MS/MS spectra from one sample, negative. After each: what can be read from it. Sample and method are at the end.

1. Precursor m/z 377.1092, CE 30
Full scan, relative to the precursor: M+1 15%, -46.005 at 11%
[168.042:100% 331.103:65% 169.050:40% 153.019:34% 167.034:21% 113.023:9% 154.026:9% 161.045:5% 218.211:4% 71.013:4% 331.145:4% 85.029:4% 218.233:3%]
Ion formula C15H21O11-; adduct and structure open. Likely class: Organooxygen compounds. Eluted at 233 s.
Peak formulas, by exact mass: 169.050 C8H9O4-; 167.034 C8H7O4-; 161.045 C6H9O5-; 153.019 C7H5O4-; 113.023 C5H5O3-

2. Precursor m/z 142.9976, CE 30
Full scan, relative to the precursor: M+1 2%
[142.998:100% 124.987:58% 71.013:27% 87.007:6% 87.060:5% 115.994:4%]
Ion formula C5H3O5-; adduct and structure open. Eluted at 233 s.
Peak formulas, by exact mass: 142.998 C5H3O5- precursor; 87.007 C3H3O3- (loss of C2O2); 71.013 C3H3O2- (loss of C2O3)

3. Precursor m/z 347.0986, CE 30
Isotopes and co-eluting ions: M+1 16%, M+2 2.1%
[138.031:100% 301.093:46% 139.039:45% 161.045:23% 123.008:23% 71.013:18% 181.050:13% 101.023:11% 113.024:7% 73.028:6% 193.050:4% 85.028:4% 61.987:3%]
Ion formula C14H19O10-; adduct and structure open. Likely class: Organooxygen compounds. Eluted at 236 s.
Peak formulas, by exact mass: 193.050 C10H9O4- (loss of C4H10O6); 181.050 C9H9O4- (loss of C5H10O6); 161.045 C6H9O5- (loss of C8H10O5); 139.039 C7H7O3-; 113.024 C5H5O3-; 101.023 C4H5O3-; 73.028 C3H5O2-; 71.013 C3H3O2-

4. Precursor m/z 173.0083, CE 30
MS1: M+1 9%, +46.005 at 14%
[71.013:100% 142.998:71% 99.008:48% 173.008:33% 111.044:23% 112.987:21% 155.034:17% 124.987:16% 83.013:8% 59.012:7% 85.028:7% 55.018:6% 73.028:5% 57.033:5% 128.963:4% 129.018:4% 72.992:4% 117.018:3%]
Neutral formula C6H6O6 ([M-H]-); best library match Dehydroascorbic acid, SMILES O=C1OC(C(O)CO)C(=O)C1=O. Compound class: Organoheterocyclic compounds > Lactones. Eluted at 237 s.
Peak formulas, by exact mass: 173.008 C6H5O6- precursor; 142.998 C5H3O5- (loss of CH2O); 129.018 C5H5O4- (loss of CO2); 112.987 C4HO4- (*C1OC(=O)C(=O)C1=O); 99.008 C4H3O3- (loss of C2H2O3); 85.028 C4H5O2- (loss of C2O4); 83.013 C4H3O2- (loss of C2H2O4); 73.028 C3H5O2- (loss of C3O4); 72.992 C2HO3- (loss of C4H4O3); 71.013 C3H3O2- (loss of C3H2O4); 59.012 C2H3O2- acetate or sugar cross-ring ion; 57.033 C3H5O- (loss of C3O5); 55.018 C3H3O- (loss of C3H2O5)

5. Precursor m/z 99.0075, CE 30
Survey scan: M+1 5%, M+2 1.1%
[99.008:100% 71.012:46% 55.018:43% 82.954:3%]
Ion formula C4H3O3-; adduct and structure open. Eluted at 238 s.
Peak formulas, by exact mass: 99.008 C4H3O3- precursor; 71.012 C3H3O2- (loss of CO); 55.018 C3H3O- (loss of CO2)

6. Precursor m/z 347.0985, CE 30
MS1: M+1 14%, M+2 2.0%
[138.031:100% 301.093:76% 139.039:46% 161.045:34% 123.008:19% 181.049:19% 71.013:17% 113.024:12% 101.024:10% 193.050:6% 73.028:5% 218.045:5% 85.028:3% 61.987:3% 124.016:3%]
Ion formula C14H19O10-; adduct and structure open. Likely class: Organooxygen compounds. Eluted at 239 s.
Peak formulas, by exact mass: 193.050 C10H9O4- (loss of C4H10O6); 181.049 C9H9O4- (loss of C5H10O6); 161.045 C6H9O5- (loss of C8H10O5); 139.039 C7H7O3-; 113.024 C5H5O3-; 101.024 C4H5O3-; 73.028 C3H5O2-; 71.013 C3H3O2-

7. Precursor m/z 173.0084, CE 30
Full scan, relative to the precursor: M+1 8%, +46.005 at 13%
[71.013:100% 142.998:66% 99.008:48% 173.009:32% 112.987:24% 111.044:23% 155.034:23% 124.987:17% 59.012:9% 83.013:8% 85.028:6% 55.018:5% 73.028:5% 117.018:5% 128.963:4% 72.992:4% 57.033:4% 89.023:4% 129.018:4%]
[M-H]- of Dehydroascorbic acid (C6H6O6); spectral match. O=C1OC(C(O)CO)C(=O)C1=O. (Organoheterocyclic compounds > Lactones). Eluted at 240 s.
Peak formulas, by exact mass: 173.009 C6H5O6- precursor; 142.998 C5H3O5- (loss of CH2O); 129.018 C5H5O4- (loss of CO2); 112.987 C4HO4- (*C1OC(=O)C(=O)C1=O); 99.008 C4H3O3- (loss of C2H2O3); 85.028 C4H5O2- (loss of C2O4); 83.013 C4H3O2- (loss of C2H2O4); 73.028 C3H5O2- (loss of C3O4); 72.992 C2HO3- (loss of C4H4O3); 71.013 C3H3O2- (loss of C3H2O4); 59.012 C2H3O2- acetate or sugar cross-ring ion; 57.033 C3H5O- (loss of C3O5); 55.018 C3H3O- (loss of C3H2O5)

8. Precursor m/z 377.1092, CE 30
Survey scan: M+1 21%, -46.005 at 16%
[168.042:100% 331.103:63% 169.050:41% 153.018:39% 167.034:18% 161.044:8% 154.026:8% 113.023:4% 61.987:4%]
Ion formula C15H21O11-; adduct and structure open. Likely class: Organooxygen compounds. Eluted at 240 s.
Peak formulas, by exact mass: 169.050 C8H9O4-; 167.034 C8H7O4-; 161.044 C6H9O5-; 153.018 C7H5O4-; 113.023 C5H5O3-

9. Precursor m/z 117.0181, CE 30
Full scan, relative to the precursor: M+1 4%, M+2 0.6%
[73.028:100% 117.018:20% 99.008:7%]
Ion formula C4H5O4-; adduct and structure open. Eluted at 242 s.
Peak formulas, by exact mass: 117.018 C4H5O4- precursor; 99.008 C4H3O3- (loss of H2O); 73.028 C3H5O2- (loss of CO2)

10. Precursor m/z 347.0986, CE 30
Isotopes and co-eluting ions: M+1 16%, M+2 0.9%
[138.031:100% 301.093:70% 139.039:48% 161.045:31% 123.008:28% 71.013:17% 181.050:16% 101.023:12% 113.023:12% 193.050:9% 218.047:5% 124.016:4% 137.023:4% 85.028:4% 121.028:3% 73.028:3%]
Ion formula C14H19O10-; adduct and structure open. Likely class: Organooxygen compounds. Eluted at 243 s.
Peak formulas, by exact mass: 193.050 C10H9O4- (loss of C4H10O6); 181.050 C9H9O4- (loss of C5H10O6); 161.045 C6H9O5- (loss of C8H10O5); 139.039 C7H7O3-; 137.023 C7H5O3-; 113.023 C5H5O3-; 101.023 C4H5O3-; 71.013 C3H3O2-

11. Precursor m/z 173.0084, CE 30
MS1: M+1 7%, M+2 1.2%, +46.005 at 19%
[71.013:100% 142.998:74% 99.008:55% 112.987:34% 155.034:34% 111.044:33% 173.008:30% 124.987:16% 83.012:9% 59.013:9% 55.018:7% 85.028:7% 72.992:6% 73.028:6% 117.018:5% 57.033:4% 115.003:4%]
[M-H]- of C6H6O6. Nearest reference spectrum Dehydroascorbic acid, C(O)C(O)C1OC(=O)C(=O)C1=O; the fit is partial, so an isomer is as likely. Belongs to Organoheterocyclic compounds > Lactones. Eluted at 243 s.
Peak formulas, by exact mass: 173.008 C6H5O6- precursor; 142.998 C5H3O5- (loss of CH2O); 115.003 C4H3O4- (loss of C2H2O2); 112.987 C4HO4- (loss of C2H4O2); 99.008 C4H3O3- (loss of C2H2O3); 85.028 C4H5O2- (loss of C2O4); 83.012 C4H3O2- (loss of C2H2O4); 73.028 C3H5O2- (loss of C3O4); 72.992 C2HO3- (loss of C4H4O3); 71.013 C3H3O2- (loss of C3H2O4); 59.013 C2H3O2- (loss of C4H2O4); 57.033 C3H5O- (loss of C3O5); 55.018 C3H3O- (loss of C3H2O5)

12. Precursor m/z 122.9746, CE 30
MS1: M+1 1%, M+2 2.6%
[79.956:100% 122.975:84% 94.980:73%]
C2H3O4S-; most likely C2H4O4S as [M-H]-. No structure assigned. Likely class: Organic sulfonic acids and derivatives. Eluted at 244 s.
Peak formulas, by exact mass: 122.975 C2H3O4S- precursor; 94.980 CH3O3S- (loss of CO)
Ranked candidates for C2H4O4S [M-H]-: Sulfoacetaldehyde, O=CCS(=O)(=O)O 0.39; oxirane-2-sulfonic acid, O=S(=O)(O)C1CO1 0.04; none of these 0.57

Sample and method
Organism: Arabidopsis thaliana
Acquired on: Thermo Q Exactive HF hybrid Orbitrap
Method: HILIC amide, negative mode
Material: plant tissue
Study: Arabidopsis Nit1 knockout metabolomics
